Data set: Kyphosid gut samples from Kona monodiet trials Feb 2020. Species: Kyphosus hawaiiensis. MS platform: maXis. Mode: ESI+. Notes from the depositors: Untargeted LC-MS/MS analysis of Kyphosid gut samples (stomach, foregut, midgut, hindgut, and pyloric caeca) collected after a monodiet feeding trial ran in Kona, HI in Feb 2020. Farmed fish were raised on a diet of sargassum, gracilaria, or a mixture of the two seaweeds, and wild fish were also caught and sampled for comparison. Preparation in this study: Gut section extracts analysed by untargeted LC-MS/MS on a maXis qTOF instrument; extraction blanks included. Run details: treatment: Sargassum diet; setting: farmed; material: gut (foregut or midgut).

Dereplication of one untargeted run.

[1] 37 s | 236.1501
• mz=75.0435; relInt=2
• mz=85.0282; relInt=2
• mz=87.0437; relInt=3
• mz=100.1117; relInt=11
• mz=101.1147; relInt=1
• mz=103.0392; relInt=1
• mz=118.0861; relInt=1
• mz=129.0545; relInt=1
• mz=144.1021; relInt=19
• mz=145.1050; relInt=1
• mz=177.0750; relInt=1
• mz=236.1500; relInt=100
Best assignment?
Best ion formula, uncertain: C10H22NO5+.

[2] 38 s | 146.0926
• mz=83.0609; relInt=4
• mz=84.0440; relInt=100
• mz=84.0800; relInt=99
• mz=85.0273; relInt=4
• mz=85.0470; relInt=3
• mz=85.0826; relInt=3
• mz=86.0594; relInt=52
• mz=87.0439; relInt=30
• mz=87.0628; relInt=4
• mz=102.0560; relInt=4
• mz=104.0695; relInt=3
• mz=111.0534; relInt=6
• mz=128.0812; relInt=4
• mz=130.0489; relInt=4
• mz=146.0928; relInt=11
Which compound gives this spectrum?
Likely formula C5H11N3O2 ([M+H]+, ion C5H12N3O2+).
Structure candidates for C5H11N3O2 [M+H]+, most likely first: 4-guanidinobutanoic acid, NC(N)=NCCCC(=O)O 0.27; something else 0.73

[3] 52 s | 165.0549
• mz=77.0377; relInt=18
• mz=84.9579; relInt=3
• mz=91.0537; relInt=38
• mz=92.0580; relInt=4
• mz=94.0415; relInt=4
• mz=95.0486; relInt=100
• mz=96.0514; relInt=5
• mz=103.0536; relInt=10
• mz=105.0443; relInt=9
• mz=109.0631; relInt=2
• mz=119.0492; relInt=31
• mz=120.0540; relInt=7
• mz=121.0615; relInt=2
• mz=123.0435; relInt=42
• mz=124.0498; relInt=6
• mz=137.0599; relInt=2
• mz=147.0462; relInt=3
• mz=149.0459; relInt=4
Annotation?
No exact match. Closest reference: Tropic acid, O=C(O)C(CO)c1ccccc1 ([M+H-H2O]+ 149.0597), shifted by +15.9949 (+O). That gives C9H9O3+. The scaffold is a hypothesis.

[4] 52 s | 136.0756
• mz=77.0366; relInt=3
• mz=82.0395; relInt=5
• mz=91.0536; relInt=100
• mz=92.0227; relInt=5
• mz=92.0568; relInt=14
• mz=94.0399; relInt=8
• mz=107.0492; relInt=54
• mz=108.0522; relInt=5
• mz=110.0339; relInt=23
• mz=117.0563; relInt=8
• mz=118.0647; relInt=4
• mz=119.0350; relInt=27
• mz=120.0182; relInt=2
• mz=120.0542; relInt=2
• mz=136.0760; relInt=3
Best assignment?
Ion formula C8H10NO+; adduct and structure open. May be an in-source fragment.

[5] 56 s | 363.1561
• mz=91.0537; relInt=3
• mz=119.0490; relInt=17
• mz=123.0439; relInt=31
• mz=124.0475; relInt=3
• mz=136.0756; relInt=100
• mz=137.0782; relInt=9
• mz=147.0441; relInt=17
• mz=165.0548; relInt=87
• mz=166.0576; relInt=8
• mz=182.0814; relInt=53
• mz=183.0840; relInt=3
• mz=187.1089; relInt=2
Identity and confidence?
Ion formula C18H23N2O6+; adduct and structure open. Class: Carboxylic acids and derivatives.

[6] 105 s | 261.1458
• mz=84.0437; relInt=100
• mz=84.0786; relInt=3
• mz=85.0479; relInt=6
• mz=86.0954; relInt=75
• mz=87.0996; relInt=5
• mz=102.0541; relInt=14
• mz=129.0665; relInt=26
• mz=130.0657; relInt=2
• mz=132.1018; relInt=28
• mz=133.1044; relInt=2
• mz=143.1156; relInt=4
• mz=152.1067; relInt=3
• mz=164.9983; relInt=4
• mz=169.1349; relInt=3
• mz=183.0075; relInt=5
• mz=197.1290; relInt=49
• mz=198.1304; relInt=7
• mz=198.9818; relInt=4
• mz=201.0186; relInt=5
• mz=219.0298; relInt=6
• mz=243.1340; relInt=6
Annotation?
Likely formula C11H20N2O5 ([M+H]+, ion C11H21N2O5+). Class: Carboxylic acids and derivatives.
Structure candidates for C11H20N2O5 [M+H]+, most likely first: glutamylisoleucine, CCC(C)C(NC(=O)C(N)CCC(=O)O)C(=O)O 0.43; Glu-Leu, CC(C)CC(NC(=O)C(N)CCC(=O)O)C(=O)O 0.03; gamma-Glu-Ile, CCC(C)C(NC(=O)CCC(N)C(=O)O)C(=O)O 0.03; something else 0.51

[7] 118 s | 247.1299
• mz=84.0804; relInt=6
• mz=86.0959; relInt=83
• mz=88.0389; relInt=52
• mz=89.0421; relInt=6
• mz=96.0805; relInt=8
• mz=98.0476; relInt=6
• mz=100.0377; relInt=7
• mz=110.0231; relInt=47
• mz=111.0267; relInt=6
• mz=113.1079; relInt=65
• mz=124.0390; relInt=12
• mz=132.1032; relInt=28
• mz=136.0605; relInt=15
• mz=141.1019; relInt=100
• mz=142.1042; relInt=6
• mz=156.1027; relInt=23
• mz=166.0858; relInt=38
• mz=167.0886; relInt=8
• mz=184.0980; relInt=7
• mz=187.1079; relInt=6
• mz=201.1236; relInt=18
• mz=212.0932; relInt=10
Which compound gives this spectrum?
C10H18N2O5, [M+H]+: aspartylleucine or an isomer (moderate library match). CC(C)CC(NC(=O)C(N)CC(=O)O)C(=O)O

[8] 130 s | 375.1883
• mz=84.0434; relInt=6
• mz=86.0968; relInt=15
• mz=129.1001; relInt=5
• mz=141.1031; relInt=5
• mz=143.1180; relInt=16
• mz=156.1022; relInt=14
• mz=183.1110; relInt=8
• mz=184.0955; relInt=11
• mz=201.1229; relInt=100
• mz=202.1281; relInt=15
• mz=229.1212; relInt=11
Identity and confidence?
Likely formula C15H26N4O7 ([M+H]+, ion C15H27N4O7+). Class: Polypeptides.
Structure candidates for C15H26N4O7 [M+H]+, most likely first: Asp-Ile-Gln, CCC(C)C(NC(=O)C(N)CC(=O)O)C(=O)NC(CCC(N)=O)C(=O)O 0.07; Asp-Leu-Gln, CC(C)CC(NC(=O)C(N)CC(=O)O)C(=O)NC(CCC(N)=O)C(=O)O 0.03; something else 0.90

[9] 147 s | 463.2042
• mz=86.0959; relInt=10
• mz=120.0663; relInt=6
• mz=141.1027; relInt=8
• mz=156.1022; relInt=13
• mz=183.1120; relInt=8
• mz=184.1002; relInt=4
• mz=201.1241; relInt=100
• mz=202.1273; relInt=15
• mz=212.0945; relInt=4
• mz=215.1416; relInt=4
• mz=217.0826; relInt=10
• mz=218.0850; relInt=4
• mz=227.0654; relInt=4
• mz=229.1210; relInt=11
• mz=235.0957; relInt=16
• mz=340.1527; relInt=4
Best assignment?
Likely formula C18H30N4O10 ([M+H]+, ion C18H31N4O10+). Class: Polypeptides.
Structure candidates for C18H30N4O10 [M+H]+, most likely first: Asp-Leu-Thr-Asp, CC(C)CC(NC(=O)C(N)CC(=O)O)C(=O)NC(C(=O)NC(CC(=O)O)C(=O)O)C(C)O 0.07; CC(C)CC(NC(=O)C(N)CC(=O)O)C(=O)NC(CC(=O)O)C(=O)NC(C(=O)O)C(C)O (in silico) 0.03; CCC(C)C(NC(=O)C(N)CC(=O)O)C(=O)NC(CC(=O)O)C(=O)NC(C(=O)O)C(C)O (in silico) 0.03; something else 0.87

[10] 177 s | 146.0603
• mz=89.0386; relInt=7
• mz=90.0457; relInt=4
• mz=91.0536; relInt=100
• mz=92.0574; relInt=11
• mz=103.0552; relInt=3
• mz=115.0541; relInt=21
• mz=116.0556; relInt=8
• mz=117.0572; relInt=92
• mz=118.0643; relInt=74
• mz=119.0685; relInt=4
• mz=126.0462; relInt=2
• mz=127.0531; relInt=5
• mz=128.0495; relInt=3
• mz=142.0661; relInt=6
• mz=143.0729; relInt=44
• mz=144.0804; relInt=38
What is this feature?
Ion formula C9H8NO+; adduct and structure open. Class: Indoles and derivatives. May be an in-source fragment.

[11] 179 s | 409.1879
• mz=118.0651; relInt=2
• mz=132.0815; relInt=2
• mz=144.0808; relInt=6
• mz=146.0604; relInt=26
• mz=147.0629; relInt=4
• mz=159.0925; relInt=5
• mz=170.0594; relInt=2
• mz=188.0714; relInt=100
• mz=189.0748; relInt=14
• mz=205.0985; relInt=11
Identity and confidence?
Ion formula C22H25N4O4+; adduct and structure open. Class: Indoles and derivatives.
Structure candidates for C11H12N2O2 [2M+H]+, most likely first: Tryptophan, NC(Cc1c[nH]c2ccccc12)C(=O)O 0.30; something else 0.70

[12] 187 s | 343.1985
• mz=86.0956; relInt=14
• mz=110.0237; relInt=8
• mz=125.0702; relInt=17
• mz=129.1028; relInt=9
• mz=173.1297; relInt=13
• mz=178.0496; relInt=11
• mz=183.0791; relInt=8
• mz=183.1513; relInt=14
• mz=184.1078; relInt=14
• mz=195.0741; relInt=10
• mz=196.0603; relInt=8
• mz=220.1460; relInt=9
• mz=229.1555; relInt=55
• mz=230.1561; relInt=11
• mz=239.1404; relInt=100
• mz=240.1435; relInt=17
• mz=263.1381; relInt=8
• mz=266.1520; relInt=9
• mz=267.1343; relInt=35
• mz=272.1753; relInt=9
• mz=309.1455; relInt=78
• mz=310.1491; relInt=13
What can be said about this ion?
Likely formula C15H26N4O5 ([M+H]+, ion C15H27N4O5+).

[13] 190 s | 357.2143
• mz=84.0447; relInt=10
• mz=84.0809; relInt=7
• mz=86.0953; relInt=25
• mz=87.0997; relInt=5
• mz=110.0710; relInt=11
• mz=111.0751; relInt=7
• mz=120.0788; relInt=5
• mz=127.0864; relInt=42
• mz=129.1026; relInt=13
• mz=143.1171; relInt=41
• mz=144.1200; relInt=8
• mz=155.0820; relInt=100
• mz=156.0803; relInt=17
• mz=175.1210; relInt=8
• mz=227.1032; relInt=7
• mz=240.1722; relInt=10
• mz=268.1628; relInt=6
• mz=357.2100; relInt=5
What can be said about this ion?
Likely formula C16H28N4O5 ([M+H]+, ion C16H29N4O5+).
Structure candidates for C16H28N4O5 [M+H]+, most likely first: CC(C)CC(NC(=O)CNC(=O)C1CCCN1)C(=O)NC(C)C(=O)O (in silico) 0.09; CCC(C)C(NC(=O)CNC(=O)C1CCCN1)C(=O)NC(C)C(=O)O (in silico) 0.08; something else 0.83

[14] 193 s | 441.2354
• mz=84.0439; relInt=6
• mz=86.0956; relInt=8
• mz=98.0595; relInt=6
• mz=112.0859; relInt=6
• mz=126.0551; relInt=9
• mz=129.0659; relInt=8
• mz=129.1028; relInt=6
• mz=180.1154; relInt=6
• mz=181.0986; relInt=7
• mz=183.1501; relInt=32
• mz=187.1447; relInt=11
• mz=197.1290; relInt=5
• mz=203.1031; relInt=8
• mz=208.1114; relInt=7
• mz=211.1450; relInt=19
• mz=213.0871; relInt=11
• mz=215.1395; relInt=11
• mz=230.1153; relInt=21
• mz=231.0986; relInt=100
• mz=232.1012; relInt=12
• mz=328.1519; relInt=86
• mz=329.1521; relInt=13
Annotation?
Likely formula C20H32N4O7 ([M+H]+, ion C20H33N4O7+).
Structure candidates for C20H32N4O7 [M+H]+, most likely first: CCC(C)C(N)C(=O)N1CCCC1C(=O)N1CCCC1C(=O)NC(CC(=O)O)C(=O)O (in silico) 0.08; CC(C)CC(N)C(=O)N1CCCC1C(=O)N1CCCC1C(=O)NC(CC(=O)O)C(=O)O (in silico) 0.07; something else 0.85

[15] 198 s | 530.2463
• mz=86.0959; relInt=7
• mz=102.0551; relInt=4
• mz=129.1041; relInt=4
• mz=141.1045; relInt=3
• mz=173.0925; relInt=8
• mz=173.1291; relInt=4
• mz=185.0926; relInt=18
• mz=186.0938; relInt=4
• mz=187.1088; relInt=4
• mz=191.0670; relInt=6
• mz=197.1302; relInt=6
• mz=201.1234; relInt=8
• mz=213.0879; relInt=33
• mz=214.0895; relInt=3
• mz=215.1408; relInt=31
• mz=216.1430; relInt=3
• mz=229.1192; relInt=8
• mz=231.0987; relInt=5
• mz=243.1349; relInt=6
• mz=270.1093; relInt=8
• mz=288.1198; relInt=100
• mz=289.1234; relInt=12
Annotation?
Likely formula C22H35N5O10 ([M+H]+, ion C22H36N5O10+). Class: Polypeptides.
Structure candidates for C22H35N5O10 [M+H]+, most likely first: CCC(C)C(NC(=O)C(N)CCC(=O)O)C(=O)N1CCCC1C(=O)NC(CC(=O)O)C(=O)NCC(=O)O (in silico) 0.09; CC(C)CC(NC(=O)C(N)CCC(=O)O)C(=O)N1CCCC1C(=O)NC(CC(=O)O)C(=O)NCC(=O)O (in silico) 0.06; something else 0.85

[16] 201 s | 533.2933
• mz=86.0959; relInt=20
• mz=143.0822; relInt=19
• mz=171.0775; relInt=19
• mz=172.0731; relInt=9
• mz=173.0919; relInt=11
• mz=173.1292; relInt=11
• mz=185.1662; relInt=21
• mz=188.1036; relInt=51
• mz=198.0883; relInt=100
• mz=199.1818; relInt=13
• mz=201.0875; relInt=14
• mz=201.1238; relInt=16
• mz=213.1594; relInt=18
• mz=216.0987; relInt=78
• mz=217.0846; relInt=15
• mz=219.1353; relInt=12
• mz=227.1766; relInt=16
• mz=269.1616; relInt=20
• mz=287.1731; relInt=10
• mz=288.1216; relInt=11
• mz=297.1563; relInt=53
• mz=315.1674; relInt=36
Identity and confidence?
Likely formula C22H40N6O9 ([M+H]+, ion C22H41N6O9+).

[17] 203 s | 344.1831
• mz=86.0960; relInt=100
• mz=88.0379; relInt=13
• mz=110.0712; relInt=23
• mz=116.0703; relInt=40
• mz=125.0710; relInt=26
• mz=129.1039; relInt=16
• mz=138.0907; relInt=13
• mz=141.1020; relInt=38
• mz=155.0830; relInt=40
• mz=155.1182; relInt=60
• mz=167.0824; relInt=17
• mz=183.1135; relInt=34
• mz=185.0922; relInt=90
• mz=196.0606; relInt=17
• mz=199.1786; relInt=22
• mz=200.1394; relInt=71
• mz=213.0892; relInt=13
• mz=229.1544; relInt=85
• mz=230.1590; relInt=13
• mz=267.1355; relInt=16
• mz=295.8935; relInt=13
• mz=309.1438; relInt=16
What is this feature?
Likely formula C15H25N3O6 ([M+H]+, ion C15H26N3O6+).

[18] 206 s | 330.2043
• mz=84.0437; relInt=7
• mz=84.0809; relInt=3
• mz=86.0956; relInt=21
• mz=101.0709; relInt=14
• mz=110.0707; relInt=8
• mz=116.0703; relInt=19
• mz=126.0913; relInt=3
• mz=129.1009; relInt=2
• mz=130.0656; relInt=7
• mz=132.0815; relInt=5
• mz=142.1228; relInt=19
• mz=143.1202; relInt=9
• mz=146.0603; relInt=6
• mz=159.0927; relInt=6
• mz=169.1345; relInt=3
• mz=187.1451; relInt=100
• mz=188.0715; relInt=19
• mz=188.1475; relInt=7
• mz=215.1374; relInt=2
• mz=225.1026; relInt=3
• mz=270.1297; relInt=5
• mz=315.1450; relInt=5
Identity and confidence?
Likely formula C15H27N3O5 ([M+H]+, ion C15H28N3O5+). Class: Carboxylic acids and derivatives.
Structure candidates for C15H27N3O5 [M+H]+, most likely first: Thr-Ile-Pro, CCC(C)C(NC(=O)C(N)C(C)O)C(=O)N1CCCC1C(=O)O 0.11; Thr-Leu-Pro, CC(C)CC(NC(=O)C(N)C(C)O)C(=O)N1CCCC1C(=O)O 0.05; something else 0.84

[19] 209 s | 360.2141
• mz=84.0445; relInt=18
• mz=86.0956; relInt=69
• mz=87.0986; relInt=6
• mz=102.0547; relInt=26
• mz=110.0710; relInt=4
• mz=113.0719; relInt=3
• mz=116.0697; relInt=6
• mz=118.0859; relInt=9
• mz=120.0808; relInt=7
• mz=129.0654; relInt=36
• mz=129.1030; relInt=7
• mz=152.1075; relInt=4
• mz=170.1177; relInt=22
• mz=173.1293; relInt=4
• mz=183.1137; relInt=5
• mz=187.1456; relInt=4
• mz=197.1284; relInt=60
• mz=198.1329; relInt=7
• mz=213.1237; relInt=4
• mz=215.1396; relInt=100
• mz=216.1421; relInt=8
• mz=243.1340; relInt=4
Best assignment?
Likely formula C16H29N3O6 ([M+H]+, ion C16H30N3O6+).
Structure candidates for C16H29N3O6 [M+H]+, most likely first: Glu-Ile-Val, CCC(C)C(NC(=O)C(N)CCC(=O)O)C(=O)NC(C(=O)O)C(C)C 0.12; Glu-Leu-Val, CC(C)CC(NC(=O)C(N)CCC(=O)O)C(=O)NC(C(=O)O)C(C)C 0.08; something else 0.80

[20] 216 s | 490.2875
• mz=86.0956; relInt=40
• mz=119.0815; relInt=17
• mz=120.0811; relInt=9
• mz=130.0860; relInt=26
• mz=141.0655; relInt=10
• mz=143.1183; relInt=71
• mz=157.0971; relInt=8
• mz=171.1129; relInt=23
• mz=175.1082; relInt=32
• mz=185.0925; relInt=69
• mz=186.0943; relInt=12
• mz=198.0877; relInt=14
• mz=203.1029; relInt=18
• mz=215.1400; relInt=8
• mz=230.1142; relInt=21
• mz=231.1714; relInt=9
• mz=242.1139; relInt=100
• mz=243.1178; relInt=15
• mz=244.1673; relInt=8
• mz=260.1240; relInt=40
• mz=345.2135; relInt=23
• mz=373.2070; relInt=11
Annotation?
Likely formula C21H39N5O8 ([M+H]+, ion C21H40N5O8+). Class: Polypeptides.
